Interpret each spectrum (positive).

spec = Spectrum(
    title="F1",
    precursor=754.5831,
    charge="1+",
    ms2=[(79.0544, 12, "C6H7+"), (81.0700, 24, "C6H9+"), (83.0858, 15, "C6H11+"), (91.0543, 6, "C7H7+"), (93.0699, 5, "C7H9+"), (95.0493, 5, "C6H7O+"), (95.0858, 26, "C7H11+"), (97.1011, 5, "C7H13+"), (105.0699, 19, "C8H9+"), (107.0856, 6, "C8H11+"), (108.0808, 12, "C7H10N+"), (109.1011, 5, "C8H13+"), (119.0858, 13, "C9H11+"), (133.1012, 13, "C10H13+"), (147.1160, 4, "C11H15+"), (259.2421, 19, "C19H31+"), (276.2685, 100, "C19H34N+"), (280.2632, 52, "C18H34NO+"), (294.2791, 14, "C19H36NO+"), (376.3208, 12, "C24H42NO2+"), (394.3324, 5, "C24H44NO3+"), (447.3445, 4), (510.5039, 14, "C36H64N+"), (526.4983, 5, "C36H64NO+"), (538.4993, 39), (556.5099, 45, "C37H66NO2+"), (558.5274, 5), (574.5200, 14, "C37H68NO3+")]
)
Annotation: C43H80NO9+; most likely C43H79NO9 as [M+H]+. No structure assigned. Confidence 0.92. RT 927 s.

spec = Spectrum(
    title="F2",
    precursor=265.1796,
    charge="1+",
    ms2=[(81.0701, 2, "C6H9+"), (91.0542, 2, "C7H7+"), (93.0699, 2, "C7H9+"), (95.0854, 6, "C7H11+"), (97.0646, 2, "C6H9O+"), (107.0856, 4, "C8H11+"), (109.0651, 2, "C7H9O+"), (109.1013, 5, "C8H13+"), (113.0594, 1, "C6H9O2+"), (119.0853, 3, "C9H11+"), (121.1013, 4, "C9H13+"), (123.0804, 6, "C8H11O+"), (123.1168, 1, "C9H15+"), (131.0854, 1, "C10H11+"), (135.0441, 5, "C8H7O2+"), (135.0809, 1, "C9H11O+"), (135.1167, 2, "C10H15+"), (149.0961, 1, "C10H13O+"), (159.1165, 1, "C12H15+"), (163.1118, 5, "C11H15O+"), (191.1066, 6, "C12H15O2+"), (203.1429, 4, "C14H19O+"), (205.0844, 1), (205.1223, 1, "C13H17O2+"), (209.1171, 11, "C12H17O3+"), (219.1745, 10, "C15H23O+"), (247.1703, 2, "C16H23O2+"), (265.1794, 100, "precursor")]
)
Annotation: C16H25O3+; most likely C16H24O3 as [M+H]+. No structure assigned. Confidence 0.79. RT 690 s.

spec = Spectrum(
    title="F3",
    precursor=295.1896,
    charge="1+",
    ms2=[(73.0286, 12, "C3H5O2+"), (81.0701, 13, "C6H9+"), (83.0856, 18, "C6H11+"), (85.0285, 77, "C4H5O2+"), (91.0541, 14, "C7H7+"), (95.0855, 18, "C7H11+"), (101.0233, 49, "C4H5O3+"), (105.0335, 28, "C7H5O+"), (107.0854, 12, "C8H11+"), (109.1012, 13, "C8H13+"), (119.0852, 12, "C9H11+"), (121.1011, 12, "C9H13+"), (123.0420, 12), (123.0804, 17, "C8H11O+"), (129.0697, 13, "C10H9+"), (133.1013, 19, "C10H13+"), (137.0594, 13, "C8H9O2+"), (139.1116, 28, "C9H15O+"), (161.0125, 18), (161.0957, 14, "C11H13O+"), (165.0547, 17, "C9H9O3+"), (175.1118, 36, "C12H15O+"), (193.1222, 26, "C12H17O2+"), (203.1067, 12), (221.1172, 100, "C13H17O3+"), (239.1278, 23, "C13H19O4+"), (277.2157, 13), (295.1893, 30, "precursor")]
)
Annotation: C17H27O4+; most likely C17H26O4 as [M+H]+. No structure assigned. Confidence 0.83. RT 679 s.

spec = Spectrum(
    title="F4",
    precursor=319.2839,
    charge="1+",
    ms2=[(71.0859, 25, "C5H11+"), (85.1013, 18, "C6H13+"), (89.0598, 100), (95.0856, 5), (107.0703, 8, "C4H11O3+"), (109.1014, 5), (123.0804, 5), (133.0860, 18), (151.0965, 28, "C6H15O4+")]
)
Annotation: Level 2: Triethylene Glycol Monododecyl Ether | C18H38O4 | [M+H]+ | CCCCCCCCCCCCOCCOCCOCCO Chain isomers are possible. RT 810 s.

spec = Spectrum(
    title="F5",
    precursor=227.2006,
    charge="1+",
    ms2=[(81.0700, 44, "C6H9+"), (83.0857, 26, "C6H11+"), (85.0649, 18, "C5H9O+"), (90.9766, 31), (91.0544, 7, "C7H7+"), (93.0699, 22, "C7H9+"), (95.0855, 100, "C7H11+"), (97.0648, 14, "C6H9O+"), (97.1012, 7, "C7H13+"), (99.0806, 7, "C6H11O+"), (107.0854, 51, "C8H11+"), (109.0650, 23, "C7H9O+"), (109.1012, 85, "C8H13+"), (113.0597, 11, "C6H9O2+"), (121.1012, 76, "C9H13+"), (123.0803, 66, "C8H11O+"), (123.1164, 40, "C9H15+"), (125.0963, 7, "C8H13O+"), (135.0802, 7), (135.1169, 41), (139.1116, 13, "C9H15O+"), (149.0958, 10), (149.1326, 36, "C11H17+"), (151.1482, 66, "C11H19+"), (167.1075, 6), (169.0858, 21), (191.1791, 64, "C14H23+"), (227.2004, 7, "precursor")]
)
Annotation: Ion formula C14H27O2+; adduct and structure open. Confidence 1.00. RT 688 s.

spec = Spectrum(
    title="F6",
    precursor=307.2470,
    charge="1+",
    ms2=[(79.0542, 6, "C6H7+"), (81.0699, 21, "C6H9+"), (83.0859, 8, "C6H11+"), (91.0540, 6, "C7H7+"), (93.0699, 8, "C7H9+"), (95.0853, 20, "C7H11+"), (97.1011, 6, "C7H13+"), (101.0959, 6, "C6H13O+"), (107.0858, 10, "C8H11+"), (109.0648, 8, "C7H9O+"), (109.1015, 8, "C8H13+"), (115.1116, 100, "C7H15O+"), (117.0910, 66, "C6H13O2+"), (119.0857, 9, "C9H11+"), (121.1015, 10, "C9H13+"), (123.0805, 34, "C8H11O+"), (130.0654, 10), (133.1015, 8, "C10H13+"), (135.0810, 8, "C9H11O+"), (137.0964, 8, "C9H13O+"), (157.0760, 31), (158.0602, 21), (163.1118, 6, "C11H15O+"), (173.1541, 77, "C10H21O2+"), (175.0862, 7), (197.1346, 6), (203.0819, 7), (220.9055, 13)]
)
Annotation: C16H35O5+; most likely C16H34O5 as [M+H]+. No structure assigned. Class: Organooxygen compounds. Confidence 0.94. RT 665 s.

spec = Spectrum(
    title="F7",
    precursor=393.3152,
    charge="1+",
    ms2=[(81.0700, 4, "C6H9+"), (83.0856, 8, "C6H11+"), (95.0855, 4, "C7H11+"), (97.0648, 3, "C6H9O+"), (109.1012, 5, "C8H13+"), (183.1169, 4, "C14H15+"), (197.1325, 3, "C15H17+"), (199.1117, 3, "C14H15O+"), (209.1327, 4, "C16H17+"), (211.1479, 3, "C16H19+"), (224.1562, 4), (241.1588, 3, "C17H21O+"), (253.1585, 13, "C18H21O+"), (267.1742, 5, "C19H23O+"), (268.1819, 64, "C19H24O+•"), (269.1897, 4, "C19H25O+"), (393.3153, 100, "precursor")]
)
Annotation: Ion formula C28H41O+; adduct and structure open. Confidence 0.95. RT 680 s.

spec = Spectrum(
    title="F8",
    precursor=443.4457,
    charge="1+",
    ms2=[(71.0494, 11, "C4H7O+"), (71.0858, 22, "C5H11+"), (81.0700, 78, "C6H9+"), (83.0857, 79, "C6H11+"), (85.0650, 8, "C5H9O+"), (85.1013, 14, "C6H13+"), (95.0855, 80, "C7H11+"), (97.0650, 4, "C6H9O+"), (97.1012, 100, "C7H13+"), (98.9842, 8), (109.1012, 50, "C8H13+"), (111.1167, 50, "C8H15+"), (123.0417, 20), (123.0804, 4), (123.1168, 23, "C9H15+"), (125.1326, 13, "C9H17+"), (137.0571, 4), (137.1326, 11, "C10H17+"), (151.1477, 5, "C11H19+"), (155.0105, 8), (181.0838, 11), (197.0784, 5), (255.1214, 4), (407.4250, 21, "C28H55O+")]
)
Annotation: C28H59O3+; most likely C28H58O3 as [M+H]+. No structure assigned. Class: Fatty Acyls. Confidence 0.97. RT 767 s.
Possible structures for C28H58O3 [M+H]+ (probability): octacosane-1,10,28-triol, OCCCCCCCCCCCCCCCCCCC(O)CCCCCCCCCO 17%; octacosane-1,3,27-triol, CC(O)CCCCCCCCCCCCCCCCCCCCCCCC(O)CCO 6%; none of these 77%

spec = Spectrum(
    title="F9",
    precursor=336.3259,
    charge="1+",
    ms2=[(79.0545, 18, "C6H7+"), (81.0701, 99, "C6H9+"), (83.0857, 69, "C6H11+"), (91.0543, 10, "C7H7+"), (93.0698, 31, "C7H9+"), (95.0855, 100, "C7H11+"), (97.0650, 22, "C6H9O+"), (97.1014, 48, "C7H13+"), (105.0700, 9, "C8H9+"), (107.0855, 30, "C8H11+"), (109.1014, 73, "C8H13+"), (111.0807, 18, "C7H11O+"), (111.1168, 15, "C8H15+"), (119.0858, 23, "C9H11+"), (121.1012, 34, "C9H13+"), (123.0805, 21, "C8H11O+"), (123.1167, 36, "C9H15+"), (133.1013, 22, "C10H13+"), (135.1166, 27, "C10H15+"), (137.1329, 18, "C10H17+"), (147.1172, 20, "C11H15+"), (149.1331, 18, "C11H17+"), (161.1332, 9, "C12H17+"), (175.1484, 8, "C13H19+"), (295.1155, 18), (301.2883, 43, "C22H37+"), (319.2997, 97, "C22H39O+"), (336.3244, 54, "precursor")]
)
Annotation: Ion formula C22H42NO+; adduct and structure open. Confidence 0.99. RT 708 s.

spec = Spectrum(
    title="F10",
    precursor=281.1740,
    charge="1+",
    ms2=[(71.0859, 7, "C5H11+"), (79.0543, 7, "C6H7+"), (81.0700, 22, "C6H9+"), (93.0698, 11, "C7H9+"), (95.0856, 28, "C7H11+"), (97.0647, 6, "C6H9O+"), (97.1012, 6, "C7H13+"), (99.0441, 11, "C5H7O2+"), (105.0697, 11, "C8H9+"), (107.0857, 12, "C8H11+"), (109.0647, 8, "C7H9O+"), (109.1010, 16, "C8H13+"), (111.0806, 6, "C7H11O+"), (119.0856, 9, "C9H11+"), (121.1013, 11, "C9H13+"), (123.0804, 22, "C8H11O+"), (123.1168, 8, "C9H15+"), (133.1013, 9, "C10H13+"), (163.1117, 8, "C11H15O+"), (165.0910, 38, "C10H13O2+"), (179.1047, 7), (183.1015, 7, "C10H15O3+"), (219.1745, 100, "C15H23O+"), (221.1543, 6, "C14H21O2+"), (223.0947, 18), (245.2264, 6), (263.2355, 6), (281.1737, 29, "precursor")]
)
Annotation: Tentative composition C16H25O4+. Confidence 0.73. RT 715 s.

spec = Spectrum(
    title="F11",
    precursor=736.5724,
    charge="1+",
    ms2=[(79.0545, 14, "C6H7+"), (81.0701, 25, "C6H9+"), (83.0857, 12, "C6H11+"), (91.0544, 12, "C7H7+"), (93.0698, 13, "C7H9+"), (94.0652, 6, "C6H8N+"), (95.0856, 22, "C7H11+"), (96.0809, 8, "C6H10N+"), (97.1011, 11, "C7H13+"), (105.0701, 15, "C8H9+"), (107.0856, 10, "C8H11+"), (108.0809, 13, "C7H10N+"), (109.1012, 10, "C8H13+"), (119.0857, 12, "C9H11+"), (123.1169, 6, "C9H15+"), (133.1012, 12, "C10H13+"), (147.1172, 8, "C11H15+"), (259.2417, 15, "C19H31+"), (276.2685, 100, "C19H34N+"), (280.2633, 37, "C18H34NO+"), (294.2779, 6), (376.3232, 10), (394.3329, 8, "C24H44NO3+"), (510.5002, 12), (526.4980, 8, "C36H64NO+"), (538.4994, 42, "C37H64NO+"), (556.5102, 23, "C37H66NO2+"), (558.5258, 10, "C37H68NO2+")]
)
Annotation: C43H78NO8+; most likely C43H77NO8 as [M+H]+. No structure assigned. Confidence 0.92. RT 926 s.

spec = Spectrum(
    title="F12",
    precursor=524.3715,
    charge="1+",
    ms2=[(86.0966, 8, "C5H12N+"), (87.0264, 9), (104.1070, 22, "C5H14NO+"), (106.0652, 57, "C7H8N+"), (114.0373, 50), (118.0652, 4, "C8H8N+"), (146.0601, 5, "C9H8NO+"), (160.0428, 100), (163.0867, 5), (173.0711, 8), (184.0735, 21, "C5H15NO4P+"), (191.0817, 4), (201.0659, 6), (259.0710, 6), (333.0904, 12), (524.3646, 5)]
)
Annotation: Ion formula C26H55NO7P+; adduct and structure open. Confidence 0.99. RT 711 s.

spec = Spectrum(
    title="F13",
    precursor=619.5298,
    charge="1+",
    ms2=[(71.0857, 21, "C5H11+"), (79.0544, 19, "C6H7+"), (81.0700, 61, "C6H9+"), (83.0856, 14, "C6H11+"), (85.1013, 15, "C6H13+"), (93.0699, 35, "C7H9+"), (95.0855, 54, "C7H11+"), (97.1011, 12, "C7H13+"), (105.0699, 11, "C8H9+"), (107.0856, 29, "C8H11+"), (109.1012, 32, "C8H13+"), (119.0854, 13, "C9H11+"), (121.1012, 24, "C9H13+"), (123.1168, 15, "C9H15+"), (131.0851, 13, "C10H11+"), (133.1011, 13, "C10H13+"), (135.1168, 19, "C10H15+"), (145.1016, 11, "C11H13+"), (147.1167, 12, "C11H15+"), (149.1323, 10, "C11H17+"), (173.1324, 13, "C13H17+"), (243.2105, 14, "C18H27+"), (261.2212, 59, "C18H29O+"), (317.2469, 12, "C21H33O2+"), (335.2577, 64, "C21H35O3+"), (341.3053, 100, "C21H41O3+"), (447.3459, 13, "C28H47O4+"), (601.5172, 20)]
)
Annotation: C39H71O5+; most likely C39H70O5 as [M+H]+. No structure assigned. Class: Glycerolipids. Confidence 0.98. RT 786 s.

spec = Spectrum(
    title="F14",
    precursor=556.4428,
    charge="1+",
    ms2=[(97.1012, 4, "C7H13+"), (101.0963, 14, "C6H13O+"), (115.1118, 53, "C7H15O+"), (117.0912, 33, "C6H13O2+"), (173.1538, 100, "C10H21O2+"), (175.1329, 5, "C9H19O3+"), (231.1952, 10, "C13H27O3+"), (447.3481, 20)]
)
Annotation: C28H62NO9+; most likely C28H58O9 as [M+NH4]+. No structure assigned. Class: Organooxygen compounds. Confidence 0.98. RT 760 s.
Possible structures for C28H58O9 [M+NH4]+ (probability): CCCCOCC(C)OCC(C)OCC(C)OCC(C)OCC(C)OCC(C)OCC(C)OCC(C)O 26%; CCCCOC(C)COC(C)COC(C)COC(C)COC(C)COC(C)COC(C)COC(C)CO 6%; none of these 68%

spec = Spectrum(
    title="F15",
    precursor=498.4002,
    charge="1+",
    ms2=[(97.0646, 4, "C6H9O+"), (101.0962, 4, "C6H13O+"), (115.1119, 66, "C7H15O+"), (117.0910, 36, "C6H13O2+"), (123.0416, 13), (173.1537, 100, "C10H21O2+"), (175.1326, 10, "C9H19O3+"), (195.0026, 6), (231.1957, 12, "C13H27O3+"), (233.1743, 4, "C12H25O4+"), (326.3050, 15), (447.3476, 15), (448.3510, 6)]
)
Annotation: C25H56NO8+; most likely C25H52O8 as [M+NH4]+. No structure assigned. Class: Organooxygen compounds. Confidence 0.96. RT 739 s.
Possible structures for C25H52O8 [M+NH4]+ (probability): CCCCOCC(C)OCC(C)OCC(C)OCC(C)OCC(C)OCC(C)OCC(C)O 30%; CC(C)COC(C)COC(C)COC(C)COC(C)COC(C)COC(C)COC(C)CO 8%; CCC(C)OCC(C)OCC(C)OCC(C)OCC(C)OCC(C)OCC(C)OCC(C)O 6%; CCCCOC(C)COC(C)COC(C)COC(C)COC(C)COC(C)COC(C)CO 6%; none of these 50%

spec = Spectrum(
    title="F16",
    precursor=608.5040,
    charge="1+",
    ms2=[(81.0700, 16, "C6H9+"), (83.0856, 20, "C6H11+"), (93.0698, 13, "C7H9+"), (95.0856, 17, "C7H11+"), (97.0649, 6, "C6H9O+"), (105.0698, 11, "C8H9+"), (107.0854, 14, "C8H11+"), (109.1016, 11, "C8H13+"), (119.0857, 7, "C9H11+"), (121.1011, 10, "C9H13+"), (133.1009, 6, "C10H13+"), (135.1168, 6, "C10H15+"), (145.1013, 9, "C11H13+"), (147.1173, 6, "C11H15+"), (149.1324, 7, "C11H17+"), (157.1017, 8, "C12H13+"), (159.1168, 9, "C12H15+"), (185.1323, 6, "C14H17+"), (187.1119, 5, "C13H15O+"), (211.1482, 7, "C16H19+"), (447.3440, 6), (448.3369, 7), (449.3417, 19, "C31H45O2+"), (467.3544, 8), (573.4675, 40, "C40H61O2+"), (590.4930, 41, "C40H64NO2+"), (591.4774, 100, "C40H63O3+"), (608.5067, 20, "precursor")]
)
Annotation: Ion formula C40H66NO3+; adduct and structure open. Confidence 0.90. RT 830 s.

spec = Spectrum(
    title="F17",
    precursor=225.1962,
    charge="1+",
    ms2=[(83.0857, 12, "C6H11+"), (100.1121, 46, "C6H14N+"), (123.0802, 2, "C8H11O+"), (137.0961, 2, "C9H13O+"), (143.1180, 11, "C7H15N2O+"), (220.9069, 2), (225.1964, 100, "precursor")]
)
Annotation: C13H24N2O, seen as [M+H]+; assigned to Dicyclohexylurea, O=C(NC1CCCCC1)NC1CCCCC1. Class: Organic carbonic acids and derivatives. Confidence 0.94. RT 657 s.
Possible structures for C13H24N2O [M+H]+ (probability): Dicyclohexylurea, O=C(NC1CCCCC1)NC1CCCCC1 94%; none of these 6%

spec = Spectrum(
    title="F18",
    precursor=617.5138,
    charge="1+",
    ms2=[(79.0544, 5, "C6H7+"), (81.0700, 33, "C6H9+"), (83.0857, 12, "C6H11+"), (93.0700, 19, "C7H9+"), (95.0858, 27, "C7H11+"), (97.1011, 5, "C7H13+"), (101.0710, 5), (105.0701, 7, "C8H9+"), (107.0859, 7, "C8H11+"), (109.1014, 14, "C8H13+"), (119.0860, 5, "C9H11+"), (121.1014, 15, "C9H13+"), (123.1172, 5, "C9H15+"), (131.0850, 6, "C10H11+"), (133.1016, 5, "C10H13+"), (135.1170, 5, "C10H15+"), (137.1328, 5, "C10H17+"), (147.1171, 5, "C11H15+"), (149.1321, 4, "C11H17+"), (159.1168, 6, "C12H15+"), (261.2206, 6, "C18H29O+"), (335.2592, 4, "C21H35O3+"), (337.2736, 6, "C21H37O3+"), (339.2897, 7, "C21H39O3+"), (525.4688, 4), (551.9490, 4), (599.5027, 15, "C39H67O4+"), (617.5142, 100, "precursor")]
)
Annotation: Tentative composition C39H69O5+. Confidence 0.70. RT 928 s.

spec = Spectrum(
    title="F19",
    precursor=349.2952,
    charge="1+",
    ms2=[(71.0859, 19, "C5H11+"), (81.0699, 10, "C6H9+"), (83.0857, 7, "C6H11+"), (85.1013, 17, "C6H13+"), (89.0598, 100), (93.0699, 6, "C7H9+"), (95.0855, 12, "C7H11+"), (107.0704, 9, "C4H11O3+"), (107.0856, 8, "C8H11+"), (109.0650, 14, "C7H9O+"), (109.1013, 9, "C8H13+"), (119.0857, 6, "C9H11+"), (121.1013, 9, "C9H13+"), (123.0805, 46, "C8H11O+"), (133.0859, 37), (151.0969, 7, "C6H15O4+"), (179.1430, 77, "C12H19O+"), (195.1226, 26, "C8H19O5+"), (285.0901, 5), (293.2114, 15), (331.2631, 7)]
)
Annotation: C19H41O5+; most likely C19H40O5 as [M+H]+. No structure assigned. Class: Organooxygen compounds. Confidence 0.98. RT 779 s.
Possible structures for C19H40O5 [M+H]+ (probability): 2-[2-[2-(2-undecoxyethoxy)ethoxy]ethoxy]ethanol, CCCCCCCCCCCOCCOCCOCCOCCO 47%; none of these 53%

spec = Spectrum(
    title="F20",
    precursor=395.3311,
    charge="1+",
    ms2=[(81.0701, 26, "C6H9+"), (83.0493, 11, "C5H7O+"), (83.0857, 40, "C6H11+"), (93.0699, 16, "C7H9+"), (95.0855, 27, "C7H11+"), (97.0649, 17, "C6H9O+"), (97.1012, 10, "C7H13+"), (105.0699, 15, "C8H9+"), (107.0855, 21, "C8H11+"), (109.1012, 19, "C8H13+"), (119.0856, 14, "C9H11+"), (121.0648, 16, "C8H9O+"), (121.1011, 15, "C9H13+"), (123.1168, 11, "C9H15+"), (133.1012, 17, "C10H13+"), (135.1167, 16, "C10H15+"), (145.1011, 17, "C11H13+"), (147.1169, 20, "C11H15+"), (149.0962, 16, "C10H13O+"), (149.1326, 13, "C11H17+"), (159.1170, 18, "C12H15+"), (161.1326, 12, "C12H17+"), (173.1326, 13, "C13H17+"), (177.1274, 42, "C12H17O+"), (215.1431, 13, "C15H19O+"), (269.1897, 55, "C19H25O+"), (271.2054, 13, "C19H27O+"), (395.3295, 100, "precursor")]
)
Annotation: Tentative composition C28H43O+. Confidence 0.69. RT 828 s.

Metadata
Instrument: Q Exactive
Sample: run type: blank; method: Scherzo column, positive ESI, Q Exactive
Study: Tomato Endophyte Positive Mode
